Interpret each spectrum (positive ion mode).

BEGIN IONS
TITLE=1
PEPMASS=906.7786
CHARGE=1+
79.055 10 C6H7+
81.070 42 C6H9+
83.086 8 C6H11+
91.906 9
93.070 12 C7H9+
95.086 52 C7H11+
97.101 11 C7H13+
109.101 40 C8H13+
121.101 16 C9H13+
123.117 15 C9H15+
135.117 9 C10H15+
137.132 10 C10H17+
153.128 6 C10H17O+
169.123 10 C10H17O2+
169.158 6 C11H21O+
183.138 34 C11H19O2+
251.236 11 C17H31O+
263.239 6
279.232 30 C18H31O2+
283.900 6
297.243 7 C18H33O3+
298.699 6
313.274 13 C19H37O3+
353.269 8 C21H37O4+
575.503 59 C37H67O4+
591.498 100 C37H67O5+
615.499 55
871.557 6
END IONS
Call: Ion formula probably C55H104NO8+. tR 11.6 min.

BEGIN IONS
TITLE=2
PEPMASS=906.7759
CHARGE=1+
81.070 37 C6H9+
83.086 14 C6H11+
85.101 12 C6H13+
91.903 7
93.070 9 C7H9+
95.086 46 C7H11+
97.101 7 C7H13+
107.086 7 C8H11+
109.101 28 C8H13+
119.086 6 C9H11+
121.101 10 C9H13+
123.117 12 C9H15+
135.116 10 C10H15+
147.117 7 C11H15+
153.127 7 C10H17O+
169.159 12 C11H21O+
183.138 54 C11H19O2+
251.237 16 C17H31O+
263.239 8
279.233 28 C18H31O2+
313.274 15 C19H37O3+
353.270 7 C21H37O4+
466.019 5
575.505 52 C37H67O4+
591.499 100 C37H67O5+
598.924 5
615.501 62
736.534 6
END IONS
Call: Ion formula probably C55H104NO8+. tR 11.6 min.

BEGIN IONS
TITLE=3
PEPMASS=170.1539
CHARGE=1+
111.117 21 C8H15+ (C2H5NO lost)
128.143 100 C8H18N+ (C2H2O lost)
170.154 83 precursor
END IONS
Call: C10H20NO+; most likely C10H19NO as [M+H]+. No structure assigned. tR 11.6 min.

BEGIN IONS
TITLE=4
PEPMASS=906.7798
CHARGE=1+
79.054 7 C6H7+
81.070 51 C6H9+
83.085 13 C6H11+
85.101 12 C6H13+
93.070 16 C7H9+
95.086 64 C7H11+
97.101 8 C7H13+
105.070 7 C8H9+
107.086 13 C8H11+
109.101 33 C8H13+
121.101 14 C9H13+
123.117 8 C9H15+
133.102 8 C10H13+
135.117 12 C10H15+
147.117 8 C11H15+
149.132 9 C11H17+
169.159 14 C11H21O+
183.138 57 C11H19O2+
251.237 20 C17H31O+
279.233 20 C18H31O2+
313.274 18 C19H37O3+
337.273 7 C21H37O3+
353.269 16 C21H37O4+
451.082 7
575.505 46 C37H67O4+
591.497 100 C37H67O5+
615.499 65
853.392 8
END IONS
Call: Ion formula probably C55H104NO8+. tR 11.7 min.

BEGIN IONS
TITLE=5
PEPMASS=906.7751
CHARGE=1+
79.055 8 C6H7+
81.070 41 C6H9+
83.086 16 C6H11+
85.102 8 C6H13+
91.905 10
95.086 50 C7H11+
97.102 12 C7H13+
105.070 7 C8H9+
107.086 8 C8H11+
109.101 25 C8H13+
121.101 16 C9H13+
123.117 13 C9H15+
133.102 10 C10H13+
141.128 9 C9H17O+
147.118 7 C11H15+
153.128 8 C10H17O+
169.159 14 C11H21O+
183.138 51 C11H19O2+
245.226 7 C18H29+
251.237 33 C17H31O+
279.232 25 C18H31O2+
313.274 22 C19H37O3+
353.269 11 C21H37O4+
461.007 6
575.503 45 C37H67O4+
591.498 100 C37H67O5+
615.499 68
620.788 7
END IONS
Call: Ion formula probably C55H104NO8+. tR 11.7 min.

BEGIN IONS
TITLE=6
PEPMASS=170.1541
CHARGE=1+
111.117 23 C8H15+ (C2H5NO lost)
128.143 100 C8H18N+ (C2H2O lost)
170.154 88 precursor
END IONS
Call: C10H20NO+; most likely C10H19NO as [M+H]+. No structure assigned. tR 11.7 min.

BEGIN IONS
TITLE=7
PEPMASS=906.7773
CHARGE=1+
79.055 7 C6H7+
81.070 35 C6H9+
83.086 7 C6H11+
91.054 6 C7H7+
93.070 7 C7H9+
95.085 43 C7H11+
107.086 7 C8H11+
109.101 26 C8H13+
121.101 13 C9H13+
123.117 8 C9H15+
149.133 5 C11H17+
153.127 10 C10H17O+
169.122 6 C10H17O2+
169.159 15 C11H21O+
183.138 44 C11H19O2+
226.952 7
233.226 6 C17H29+
251.237 22 C17H31O+
263.238 9 C18H31O+
271.183 6
279.232 20 C18H31O2+
313.274 13 C19H37O3+
353.267 10 C21H37O4+
575.503 44 C37H67O4+
587.227 12
591.499 100 C37H67O5+
615.498 55
789.413 6
END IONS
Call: Ion formula probably C55H104NO8+. tR 11.7 min.

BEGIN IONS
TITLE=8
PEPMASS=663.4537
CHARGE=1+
327.078 20
383.141 36 C22H24O4P+
383.188 3
439.203 52 C26H32O4P+
495.266 100 C30H40O4P+ (C12H24 lost)
551.329 55 C34H48O4P+ (C8H16 lost)
551.412 3
607.297 3
607.391 38 C38H56O4P+ (C4H8 lost)
663.453 8 precursor
END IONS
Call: Tris(2,4-di-tert-butylphenyl)phosphate, C42H63O4P, [M+H]+, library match (level 2). SMILES CC(C)(C)c1ccc(OP(=O)(Oc2ccc(C(C)(C)C)cc2C(C)(C)C)Oc2ccc(C(C)(C)C)cc2C(C)(C)C)c(C(C)(C)C)c1 Stereochemistry is not determined. Class: Organic phosphoric acids and derivatives. tR 11.8 min.

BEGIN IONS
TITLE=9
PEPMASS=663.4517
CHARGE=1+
122.834 4
327.078 17
341.706 4
344.067 5
383.141 32 C22H24O4P+
387.384 4
404.339 4
439.203 66 C26H32O4P+
495.266 100 C30H40O4P+ (C12H24 lost)
551.329 45 C34H48O4P+ (C8H16 lost)
576.465 4
582.105 4
607.392 29 C38H56O4P+ (C4H8 lost)
663.446 8
END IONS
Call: Tris(2,4-di-tert-butylphenyl)phosphate, C42H63O4P, [M+H]+, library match (level 2). SMILES CC(C)(C)c1ccc(OP(=O)(Oc2ccc(C(C)(C)C)cc2C(C)(C)C)Oc2ccc(C(C)(C)C)cc2C(C)(C)C)c(C(C)(C)C)c1. Belongs to Organic acids and derivatives / Organic phosphoric acids and derivatives. tR 11.9 min.

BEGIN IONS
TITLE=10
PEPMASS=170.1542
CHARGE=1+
111.117 21 C8H15+ (C2H5NO lost)
128.143 100 C8H18N+ (C2H2O lost)
170.154 86 precursor
END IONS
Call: C10H20NO+; most likely C10H19NO as [M+H]+. No structure assigned. tR 11.9 min.

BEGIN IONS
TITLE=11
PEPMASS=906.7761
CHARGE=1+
81.070 37 C6H9+
83.086 16 C6H11+
91.054 9 C7H7+
91.906 10
93.070 18 C7H9+
95.085 54 C7H11+
97.101 8 C7H13+
107.086 21 C8H11+
109.101 39 C8H13+
121.101 22 C9H13+
123.117 22 C9H15+
133.101 10 C10H13+
135.117 19 C10H15+
137.096 9 C9H13O+
141.127 8 C9H17O+
149.133 9 C11H17+
153.128 16 C10H17O+
169.158 16 C11H21O+
183.138 46 C11H19O2+
251.237 33 C17H31O+
261.222 14 C18H29O+
263.239 9
279.233 44 C18H31O2+
313.273 25 C19H37O3+
353.270 20 C21H37O4+
575.503 61 C37H67O4+
591.498 100 C37H67O5+
615.499 96
END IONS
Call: Ion formula probably C55H104NO8+. tR 11.9 min.

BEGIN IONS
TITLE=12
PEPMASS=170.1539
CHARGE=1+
111.117 21 C8H15+ (C2H5NO lost)
128.143 100 C8H18N+ (C2H2O lost)
170.154 88 precursor
END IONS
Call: C10H20NO+; most likely C10H19NO as [M+H]+. No structure assigned. tR 12.0 min.

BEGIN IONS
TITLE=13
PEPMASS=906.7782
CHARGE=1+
81.070 35 C6H9+
83.086 10 C6H11+
85.101 8 C6H13+
93.070 22 C7H9+
95.086 54 C7H11+
97.101 14 C7H13+
107.086 15 C8H11+
109.101 25 C8H13+
121.102 13 C9H13+
123.117 16 C9H15+
133.101 7 C10H13+
135.117 17 C10H15+
137.133 7 C10H17+
141.128 12 C9H17O+
147.117 6 C11H15+
149.132 7 C11H17+
153.127 22 C10H17O+
169.159 8 C11H21O+
183.138 41 C11H19O2+
245.226 10 C18H29+
251.237 15 C17H31O+
261.222 7 C18H29O+
279.232 32 C18H31O2+
313.274 16 C19H37O3+
353.269 10 C21H37O4+
575.503 50 C37H67O4+
591.499 100 C37H67O5+
615.499 86
END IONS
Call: Ion formula probably C55H104NO8+. tR 12.0 min.

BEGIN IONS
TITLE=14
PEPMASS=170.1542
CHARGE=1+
111.117 22 C8H15+ (C2H5NO lost)
128.143 100 C8H18N+ (C2H2O lost)
170.154 84 precursor
END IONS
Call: C10H20NO+; most likely C10H19NO as [M+H]+. No structure assigned. tR 12.1 min.

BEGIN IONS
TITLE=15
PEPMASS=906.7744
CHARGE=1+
81.070 33 C6H9+
83.086 15 C6H11+
85.101 8 C6H13+
91.054 7 C7H7+
93.070 15 C7H9+
95.086 33 C7H11+
97.102 11 C7H13+
109.101 20 C8H13+
121.101 15 C9H13+
123.117 11 C9H15+
133.101 10 C10H13+
135.117 13 C10H15+
137.097 7 C9H13O+
137.133 9 C10H17+
149.133 7 C11H17+
153.127 13 C10H17O+
163.149 7 C12H19+
169.158 9 C11H21O+
183.138 20 C11H19O2+
233.226 7 C17H29+
245.228 7
251.238 10 C17H31O+
279.231 29 C18H31O2+
313.274 18 C19H37O3+
353.271 9
575.504 48 C37H67O4+
591.499 100 C37H67O5+
615.499 59
END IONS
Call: Ion formula probably C55H104NO8+. tR 12.1 min.

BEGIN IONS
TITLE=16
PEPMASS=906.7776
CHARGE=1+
79.054 6 C6H7+
81.070 41 C6H9+
83.086 18 C6H11+
93.070 14 C7H9+
95.086 43 C7H11+
97.101 8 C7H13+
107.086 14 C8H11+
109.101 19 C8H13+
119.086 7 C9H11+
121.101 19 C9H13+
123.117 11 C9H15+
135.117 16 C10H15+
137.132 7 C10H17+
141.128 6 C9H17O+
149.132 10 C11H17+
153.127 25 C10H17O+
161.133 6 C12H17+
169.159 11 C11H21O+
183.138 25 C11H19O2+
251.238 16 C17H31O+
261.222 11 C18H29O+
263.236 7 C18H31O+
279.232 30 C18H31O2+
313.274 11 C19H37O3+
353.270 6 C21H37O4+
575.503 42 C37H67O4+
591.498 100 C37H67O5+
615.498 51
END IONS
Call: Ion formula probably C55H104NO8+. tR 12.1 min.

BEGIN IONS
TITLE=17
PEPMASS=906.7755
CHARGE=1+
79.054 9 C6H7+
81.070 22 C6H9+
83.086 12 C6H11+
85.101 12 C6H13+
93.070 15 C7H9+
95.086 36 C7H11+
97.101 12 C7H13+
107.086 12 C8H11+
109.101 21 C8H13+
121.101 12 C9H13+
123.117 13 C9H15+
125.096 6 C8H13O+
135.117 13 C10H15+
147.117 6 C11H15+
151.148 7 C11H19+
153.128 18 C10H17O+
169.157 8
183.138 23 C11H19O2+
233.227 8 C17H29+
245.226 10 C18H29+
251.236 10 C17H31O+
261.222 8 C18H29O+
279.232 26 C18H31O2+
313.273 15 C19H37O3+
353.268 9 C21H37O4+
575.504 51 C37H67O4+
591.498 100 C37H67O5+
615.501 50
END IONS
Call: Ion formula probably C55H104NO8+. tR 12.1 min.

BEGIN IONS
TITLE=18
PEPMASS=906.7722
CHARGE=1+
81.070 33 C6H9+
83.086 16 C6H11+
85.101 7 C6H13+
91.904 10
93.070 15 C7H9+
95.086 44 C7H11+
97.101 11 C7H13+
105.071 7 C8H9+
107.086 12 C8H11+
109.101 32 C8H13+
121.101 17 C9H13+
123.117 11 C9H15+
133.101 9 C10H13+
135.117 15 C10H15+
153.127 15 C10H17O+
183.138 19 C11H19O2+
233.225 8
251.238 15 C17H31O+
263.236 9 C18H31O+
279.232 32 C18H31O2+
313.273 14 C19H37O3+
353.267 12 C21H37O4+
539.260 9
540.261 11
575.505 58 C37H67O4+
591.499 100 C37H67O5+
615.497 68
726.675 7 C48H88NO3+ (C7H16O5 lost)
END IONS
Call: Ion formula probably C55H104NO8+. tR 12.2 min.

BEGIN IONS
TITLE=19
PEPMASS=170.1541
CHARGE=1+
111.117 22 C8H15+ (C2H5NO lost)
128.144 100 C8H18N+ (C2H2O lost)
170.154 84 precursor
END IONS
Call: C10H20NO+; most likely C10H19NO as [M+H]+. No structure assigned. tR 12.2 min.

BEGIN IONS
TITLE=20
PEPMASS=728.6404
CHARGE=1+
79.055 10 C6H7+
81.070 18 C6H9+
83.086 16 C6H11+
85.101 15 C6H13+
91.071 4
95.085 32 C7H11+
97.101 34 C7H13+
107.086 6 C8H11+
109.101 17 C8H13+
123.117 10 C9H15+
125.096 21 C8H13O+
169.852 5
199.133 8 C11H19O3+
217.206 5
239.237 20 C16H31O+
241.179 5 C14H25O3+
313.274 72 C19H37O3+
455.373 100 C27H51O5+
551.502 38 C35H67O4+ (C8H19NO3 lost)
603.592 6
693.603 58 C43H81O6+ (H2O + NH3 lost)
END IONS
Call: Composition C43H86NO7+; not identified further. Likely class: Glycerolipids. tR 12.4 min.

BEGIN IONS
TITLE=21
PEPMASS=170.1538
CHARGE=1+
111.117 20 C8H15+ (C2H5NO lost)
128.144 100 C8H18N+ (C2H2O lost)
170.154 87 precursor
END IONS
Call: C10H20NO+; most likely C10H19NO as [M+H]+. No structure assigned. tR 12.6 min.

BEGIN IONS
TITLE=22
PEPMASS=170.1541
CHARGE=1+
111.117 21 C8H15+ (C2H5NO lost)
128.144 100 C8H18N+ (C2H2O lost)
170.154 84 precursor
END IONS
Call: C10H20NO+; most likely C10H19NO as [M+H]+. No structure assigned. tR 12.7 min.

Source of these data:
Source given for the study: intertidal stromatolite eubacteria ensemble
Acquired on: Q Exactive
Preparation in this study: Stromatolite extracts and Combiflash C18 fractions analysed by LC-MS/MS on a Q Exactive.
Setting: intertidal pool
Dataset: South African Stromatolites 03/18 Scoenmakerskop
MassIVE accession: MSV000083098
